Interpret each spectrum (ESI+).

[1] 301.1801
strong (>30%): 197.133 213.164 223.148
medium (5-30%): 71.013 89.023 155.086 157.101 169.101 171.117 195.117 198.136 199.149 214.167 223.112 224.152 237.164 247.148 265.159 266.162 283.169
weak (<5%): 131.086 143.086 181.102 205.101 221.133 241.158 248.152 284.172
Composition C19H25O3+; not identified further. Confidence 1.00. Observed at 253 s.
Peak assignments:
71.013 C3H3O2+
89.023 C3H5O3+
131.086 C10H11+
155.086 C12H11+
157.101 C12H13+
169.101 C13H13+
171.117 C13H15+
181.102 C14H13+
195.117 C15H15+
197.133 C15H17+
199.149 C15H19+
213.164 C16H21+ (C3H4O3 lost)
223.112 C16H15O+ (C3H10O2 lost)
223.148 C17H19+ (C2H6O3 lost)
237.164 C18H21+ (CH2O2 + H2O lost)
247.148 C19H19+ (3 H2O lost)
265.159 C19H21O+ (2 H2O lost)
283.169 C19H23O2+ (H2O lost)

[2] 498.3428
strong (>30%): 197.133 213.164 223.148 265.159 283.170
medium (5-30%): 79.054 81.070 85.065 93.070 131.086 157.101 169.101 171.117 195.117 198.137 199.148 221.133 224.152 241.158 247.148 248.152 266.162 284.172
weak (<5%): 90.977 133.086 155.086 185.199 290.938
Ion C27H48NO7+, likely [M+NH4]+ of C27H44O7; structure open. Confidence 0.93. Observed at 254 s.
Peak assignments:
79.054 C6H7+
81.070 C6H9+
85.065 C5H9O+
93.070 C7H9+
131.086 C10H11+
155.086 C12H11+
157.101 C12H13+
169.101 C13H13+
171.117 C13H15+
195.117 C15H15+
197.133 C15H17+
199.148 C15H19+
213.164 C16H21+
221.133 C17H17+
223.148 C17H19+
241.158 C17H21O+
247.148 C19H19+
265.159 C19H21O+

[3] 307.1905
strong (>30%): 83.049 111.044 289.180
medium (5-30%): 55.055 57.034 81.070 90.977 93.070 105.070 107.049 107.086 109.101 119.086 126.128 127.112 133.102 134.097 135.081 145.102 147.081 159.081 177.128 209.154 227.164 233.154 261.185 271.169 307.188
Composition C18H27O4+; not identified further. Confidence 0.99. Observed at 278 s.
Peak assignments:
55.055 C4H7+
57.034 C3H5O+
81.070 C6H9+
83.049 C5H7O+
93.070 C7H9+
105.070 C8H9+
107.049 C7H7O+
107.086 C8H11+
109.101 C8H13+
111.044 C6H7O2+
119.086 C9H11+
127.112 C8H15O+
133.102 C10H13+
135.081 C9H11O+
145.102 C11H13+
147.081 C10H11O+
159.081 C11H11O+
177.128 C12H17O+
209.154 C13H21O2+ (C5H6O2 lost)
227.164 C13H23O3+ (C5H4O lost)
233.154 C15H21O2+ (C3H6O2 lost)
261.185 C17H25O2+ (CH2O2 lost)
271.169 C18H23O2+ (2 H2O lost)
289.180 C18H25O3+ (H2O lost)
307.188 C18H27O4+ (precursor)

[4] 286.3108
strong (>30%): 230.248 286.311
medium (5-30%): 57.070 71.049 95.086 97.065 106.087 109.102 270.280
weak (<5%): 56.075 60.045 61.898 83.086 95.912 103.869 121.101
Composition C18H40NO+; not identified further. Confidence 0.97. Observed at 289 s.
Peak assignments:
57.070 C4H9+
60.045 C2H6NO+
71.049 C4H7O+
83.086 C6H11+
95.086 C7H11+
109.102 C8H13+
230.248 C14H32NO+ (C4H8 lost)
270.280 C17H36NO+ (CH4 lost)
286.311 C18H40NO+ (precursor)

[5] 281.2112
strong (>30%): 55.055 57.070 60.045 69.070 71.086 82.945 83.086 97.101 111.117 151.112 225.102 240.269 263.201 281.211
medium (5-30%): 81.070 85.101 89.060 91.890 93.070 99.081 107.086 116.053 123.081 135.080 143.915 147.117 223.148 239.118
Composition C17H29O3+; not identified further. Confidence 1.00. Observed at 295 s.
Peak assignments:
55.055 C4H7+
57.070 C4H9+
69.070 C5H9+
71.086 C5H11+
81.070 C6H9+
83.086 C6H11+
85.101 C6H13+
93.070 C7H9+
97.101 C7H13+
99.081 C6H11O+
107.086 C8H11+
111.117 C8H15+
123.081 C8H11O+
135.080 C9H11O+
147.117 C11H15+
151.112 C10H15O+
263.201 C17H27O2+ (H2O lost)
281.211 C17H29O3+ (precursor)

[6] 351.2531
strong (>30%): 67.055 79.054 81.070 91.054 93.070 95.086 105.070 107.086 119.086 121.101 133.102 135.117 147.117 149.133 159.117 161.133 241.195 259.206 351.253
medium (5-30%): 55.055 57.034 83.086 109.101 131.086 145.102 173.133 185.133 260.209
Composition C21H35O4+; not identified further. Confidence 1.00. Observed at 308 s.
Peak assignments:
55.055 C4H7+
57.034 C3H5O+
67.055 C5H7+
79.054 C6H7+
81.070 C6H9+
83.086 C6H11+
91.054 C7H7+
93.070 C7H9+
95.086 C7H11+
105.070 C8H9+
107.086 C8H11+
109.101 C8H13+
119.086 C9H11+
121.101 C9H13+
131.086 C10H11+
133.102 C10H13+
135.117 C10H15+
145.102 C11H13+
147.117 C11H15+
149.133 C11H17+
159.117 C12H15+
161.133 C12H17+
173.133 C13H17+
185.133 C14H17+
241.195 C18H25+
259.206 C18H27O+ (C3H8O3 lost)
351.253 C21H35O4+ (precursor)

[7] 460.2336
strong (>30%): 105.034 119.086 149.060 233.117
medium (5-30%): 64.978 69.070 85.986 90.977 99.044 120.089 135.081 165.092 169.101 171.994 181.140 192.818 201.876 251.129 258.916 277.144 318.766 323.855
Ion C25H34NO7+, likely [M+NH4]+ of C25H30O7; structure open. Confidence 0.92. Observed at 317 s.
Peak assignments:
69.070 C5H9+
99.044 C5H7O2+
105.034 C7H5O+
119.086 C9H11+
135.081 C9H11O+
149.060 C9H9O2+
165.092 C10H13O2+
169.101 C13H13+
233.117 C14H17O3+
251.129 C14H19O4+
277.144 C16H21O4+

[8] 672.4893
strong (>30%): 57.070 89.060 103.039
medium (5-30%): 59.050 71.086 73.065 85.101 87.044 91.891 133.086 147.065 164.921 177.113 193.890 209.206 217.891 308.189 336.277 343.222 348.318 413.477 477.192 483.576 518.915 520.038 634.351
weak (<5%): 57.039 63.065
Ion C33H70NO12+, likely [M+NH4]+ of C33H66O12; structure open. Likely class: Carboxylic acids and derivatives. Confidence 0.95. Observed at 365 s.
Chance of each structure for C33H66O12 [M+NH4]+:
0.52 CCCCCCCCCCCCCOCCOCCOCCOCCOCCOCCOCCOCCOCCOCC(=O)O
0.48 something else
Peak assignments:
57.070 C4H9+
59.050 C3H7O+
71.086 C5H11+
73.065 C4H9O+
85.101 C6H13+
87.044 C4H7O2+
89.060 C4H9O2+
103.039 C4H7O3+
133.086 C6H13O3+
147.065 C6H11O4+
177.113 C8H17O4+

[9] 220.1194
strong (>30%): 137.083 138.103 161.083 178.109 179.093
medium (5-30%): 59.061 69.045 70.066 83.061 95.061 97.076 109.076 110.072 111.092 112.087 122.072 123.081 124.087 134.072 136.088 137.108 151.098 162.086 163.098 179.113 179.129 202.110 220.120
Ion formula probably C10H14N5O+. Confidence 0.88. Observed at 449 s.
Peak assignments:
59.061 C2H7N2+
69.045 C3H5N2+
70.066 C4H8N+
83.061 C4H7N2+
95.061 C5H7N2+
97.076 C5H9N2+
109.076 C6H9N2+
110.072 C5H8N3+
111.092 C6H11N2+
112.087 C5H10N3+
122.072 C6H8N3+ (C4H6N2O lost)
124.087 C6H10N3+ (C4H4N2O lost)
134.072 C7H8N3+ (C3H6N2O lost)
136.088 C7H10N3+ (C3H4N2O lost)
137.083 C6H9N4+ (C4H5NO lost)
137.108 C8H13N2+ (C2HN3O lost)
138.103 C7H12N3+ (C3H2N2O lost)
151.098 C7H11N4+ (C3H3NO lost)
161.083 C8H9N4+ (C2H5NO lost)
163.098 C8H11N4+ (C2H3NO lost)
178.109 C8H12N5+ (C2H2O lost)
179.093 C8H11N4O+ (C2H3N lost)
202.110 C10H12N5+ (H2O lost)
220.120 C10H14N5O+ (precursor)

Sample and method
Sample origin: Homo sapiens
Instrument: Q Exactive
Study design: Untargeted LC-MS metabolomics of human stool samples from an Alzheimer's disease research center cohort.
Sample: material: stool
Study: U19 Stanford ADRC Samples
Repository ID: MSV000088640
